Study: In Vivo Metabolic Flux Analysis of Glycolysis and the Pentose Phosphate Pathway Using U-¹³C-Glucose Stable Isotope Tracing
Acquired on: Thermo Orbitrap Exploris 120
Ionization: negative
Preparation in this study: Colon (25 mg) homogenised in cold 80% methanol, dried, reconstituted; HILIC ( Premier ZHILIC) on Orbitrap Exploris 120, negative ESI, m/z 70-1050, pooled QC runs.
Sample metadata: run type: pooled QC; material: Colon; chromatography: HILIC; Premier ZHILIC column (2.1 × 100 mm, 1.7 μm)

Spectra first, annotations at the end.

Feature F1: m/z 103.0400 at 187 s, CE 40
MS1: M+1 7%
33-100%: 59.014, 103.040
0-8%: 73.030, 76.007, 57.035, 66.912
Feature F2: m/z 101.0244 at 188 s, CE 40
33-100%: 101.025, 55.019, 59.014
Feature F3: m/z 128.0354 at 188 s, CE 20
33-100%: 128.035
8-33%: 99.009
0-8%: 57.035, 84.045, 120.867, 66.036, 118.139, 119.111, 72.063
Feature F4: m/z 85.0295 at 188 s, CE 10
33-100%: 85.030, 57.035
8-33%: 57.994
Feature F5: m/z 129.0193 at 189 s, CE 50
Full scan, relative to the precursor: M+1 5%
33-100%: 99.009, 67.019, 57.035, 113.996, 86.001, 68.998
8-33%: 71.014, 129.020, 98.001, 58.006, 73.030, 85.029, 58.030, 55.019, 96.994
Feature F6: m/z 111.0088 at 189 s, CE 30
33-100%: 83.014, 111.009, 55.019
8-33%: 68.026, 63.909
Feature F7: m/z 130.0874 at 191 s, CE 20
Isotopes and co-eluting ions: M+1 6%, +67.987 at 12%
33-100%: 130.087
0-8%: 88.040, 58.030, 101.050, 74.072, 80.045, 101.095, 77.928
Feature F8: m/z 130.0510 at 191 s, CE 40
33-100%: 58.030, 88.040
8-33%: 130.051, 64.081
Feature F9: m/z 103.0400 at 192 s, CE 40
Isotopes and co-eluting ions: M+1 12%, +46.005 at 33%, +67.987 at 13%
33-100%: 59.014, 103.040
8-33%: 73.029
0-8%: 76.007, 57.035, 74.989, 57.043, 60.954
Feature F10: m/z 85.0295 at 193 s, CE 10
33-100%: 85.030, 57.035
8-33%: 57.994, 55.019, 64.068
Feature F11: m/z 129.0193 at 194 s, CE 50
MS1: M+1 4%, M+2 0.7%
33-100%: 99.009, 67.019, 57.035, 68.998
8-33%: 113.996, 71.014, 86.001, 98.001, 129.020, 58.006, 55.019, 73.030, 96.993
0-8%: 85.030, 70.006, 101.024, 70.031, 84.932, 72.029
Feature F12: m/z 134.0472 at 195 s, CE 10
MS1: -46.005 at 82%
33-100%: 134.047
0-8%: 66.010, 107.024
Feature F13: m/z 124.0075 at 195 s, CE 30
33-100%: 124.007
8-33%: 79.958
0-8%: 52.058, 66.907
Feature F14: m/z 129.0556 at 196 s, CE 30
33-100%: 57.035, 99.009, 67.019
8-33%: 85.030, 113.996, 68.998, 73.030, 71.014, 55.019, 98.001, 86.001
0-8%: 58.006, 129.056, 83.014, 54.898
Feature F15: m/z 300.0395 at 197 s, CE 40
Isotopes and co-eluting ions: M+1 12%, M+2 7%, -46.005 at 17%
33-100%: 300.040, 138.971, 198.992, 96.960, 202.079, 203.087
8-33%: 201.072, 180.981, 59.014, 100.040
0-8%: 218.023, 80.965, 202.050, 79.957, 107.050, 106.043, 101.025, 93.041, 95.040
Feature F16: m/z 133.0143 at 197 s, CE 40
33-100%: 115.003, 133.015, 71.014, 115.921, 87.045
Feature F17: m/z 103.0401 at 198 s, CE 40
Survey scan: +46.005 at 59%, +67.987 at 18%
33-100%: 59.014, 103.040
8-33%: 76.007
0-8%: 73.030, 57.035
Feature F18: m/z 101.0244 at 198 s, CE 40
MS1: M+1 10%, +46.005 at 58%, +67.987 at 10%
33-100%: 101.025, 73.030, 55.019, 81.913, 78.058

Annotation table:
F1 (103.0400): Ion formula C4H7O3-; adduct and structure open.
Peak assignments: 59.014 = C2H3O2-; 103.040 = precursor
F2 (101.0244): Ion formula C4H5O3-; adduct and structure open.
Peak assignments: 55.019 = C3H3O-; 59.014 = C2H3O2-; 101.025 = precursor
F3 (128.0354): Ion formula C5H6NO3-; adduct and structure open. Estimated probability 0.95.
Peak assignments: 57.035 = C3H5O-; 66.036 = C4H4N-; 84.045 = C4H6NO-; 99.009 = C4H3O3-; 128.035 = precursor
F4 (85.0295): C4H5O2-; most likely C4H6O2 as [M-H]-. No structure assigned.
Candidates for C4H6O2 [M-H]-, with the chance of each: Methacrylic acid, C=C(C)C(=O)O: 19%; Crotonic acid, CC=CC(=O)O: 15%; Cyclopropane carboxylic acid, O=C(O)C1CC1: 10%; CC(=O)C(C)=O: 3%; not listed: 53%
Peak assignments: 57.035 = C3H5O-; 85.030 = precursor
F5 (129.0193): Ion formula C5H5O4-; adduct and structure open. Estimated probability 1.00.
Peak assignments: 55.019 = C3H3O-; 57.035 = C3H5O-; 67.019 = C4H3O-; 68.998 = C3HO2-; 71.014 = C3H3O2-; 73.030 = C3H5O2-; 85.029 = C4H5O2-; 96.994 = C4HO3-; 98.001 = C4H2O3-•; 99.009 = C4H3O3-; 113.996 = C4H2O4-•; 129.020 = precursor
F6 (111.0088): C5H3O3-; most likely C5H4O3 as [M-H]-. No structure assigned.
Candidates for C5H4O3 [M-H]-, with the chance of each: 3-hydroxy-2H-pyran-2-one, O=c1occcc1O: 13%; 2-hydroxyfuran-3-carbaldehyde, O=Cc1ccoc1O: 6%; 5-hydroxyfuran-2-carbaldehyde, O=Cc1ccc(O)o1: 6%; 3-hydroxyfuran-2-carbaldehyde, O=Cc1occc1O: 4%; 5-hydroxycyclopent-3-ene-1,2-dione, O=C1C=CC(O)C1=O (in silico): 4%; not listed: 67%
Peak assignments: 55.019 = C3H3O-; 83.014 = C4H3O2-; 111.009 = precursor
F7 (130.0874): Ion formula C6H12NO2-; adduct and structure open. Estimated probability 0.97.
Peak assignments: 58.030 = C2H4NO-; 88.040 = C3H6NO2-; 130.087 = precursor
F8 (130.0510): Ion formula C5H8NO3-; adduct and structure open. Estimated probability 1.00.
Peak assignments: 58.030 = C2H4NO-; 88.040 = C3H6NO2-; 130.051 = precursor
F9 (103.0400): Ion formula C4H7O3-; adduct and structure open. Estimated probability 1.00.
Peak assignments: 57.035 = C3H5O-; 59.014 = C2H3O2-; 73.029 = C3H5O2-; 103.040 = precursor
F10 (85.0295): C4H5O2-; most likely C4H6O2 as [M-H]-. No structure assigned.
Candidates for C4H6O2 [M-H]-, with the chance of each: Methacrylic acid, C=C(C)C(=O)O: 32%; Crotonic acid, CC=CC(=O)O: 14%; not listed: 54%
Peak assignments: 55.019 = C3H3O-; 57.035 = C3H5O-; 85.030 = precursor
F11 (129.0193): Ion formula C5H5O4-; adduct and structure open.
Peak assignments: 55.019 = C3H3O-; 57.035 = C3H5O-; 67.019 = C4H3O-; 68.998 = C3HO2-; 71.014 = C3H3O2-; 73.030 = C3H5O2-; 85.030 = C4H5O2-; 96.993 = C4HO3-; 98.001 = C4H2O3-•; 99.009 = C4H3O3-; 101.024 = C4H5O3-; 113.996 = C4H2O4-•; 129.020 = precursor
F12 (134.0472): Ion formula C5H4N5-; adduct and structure open.
F13 (124.0075): C2H6NO3S-; most likely C2H7NO3S as [M-H]-. No structure assigned. Estimated probability 0.92.
Candidates for C2H7NO3S [M-H]-, with the chance of each: Taurine, NCCS(=O)(=O)O: 48%; dimethylsulfamic acid, CN(C)S(=O)(=O)O: 4%; ethylsulfamic acid, CCNS(=O)(=O)O: 3%; not listed: 45%
F14 (129.0556): Ion formula C6H9O3-; adduct and structure open. Estimated probability 1.00.
Peak assignments: 55.019 = C3H3O-; 57.035 = C3H5O-; 67.019 = C4H3O-; 68.998 = C3HO2-; 71.014 = C3H3O2-; 73.030 = C3H5O2-; 83.014 = C4H3O2-; 85.030 = C4H5O2-; 99.009 = C4H3O3-; 129.056 = precursor
F15 (300.0395): Ion formula C8H14NO9S-; adduct and structure open. Likely class: Organooxygen compounds.
Peak assignments: 59.014 = C2H3O2-; 80.965 = HO3S-; 96.960 = HO4S-; 100.040 = C4H6NO2-; 107.050 = C7H7O-; 138.971 = C2H3O5S-; 180.981 = C4H5O6S-; 198.992 = C4H7O7S-; 300.040 = precursor
F16 (133.0143): Ion formula C4H5O5-; adduct and structure open.
Peak assignments: 71.014 = C3H3O2-; 115.003 = C4H3O4-; 133.015 = precursor
F17 (103.0401): Ion formula C4H7O3-; adduct and structure open. Estimated probability 1.00.
Peak assignments: 57.035 = C3H5O-; 59.014 = C2H3O2-; 73.030 = C3H5O2-; 103.040 = precursor
F18 (101.0244): Ion formula C4H5O3-; adduct and structure open. Estimated probability 0.99.
Peak assignments: 55.019 = C3H3O-; 73.030 = C3H5O2-; 101.025 = precursor
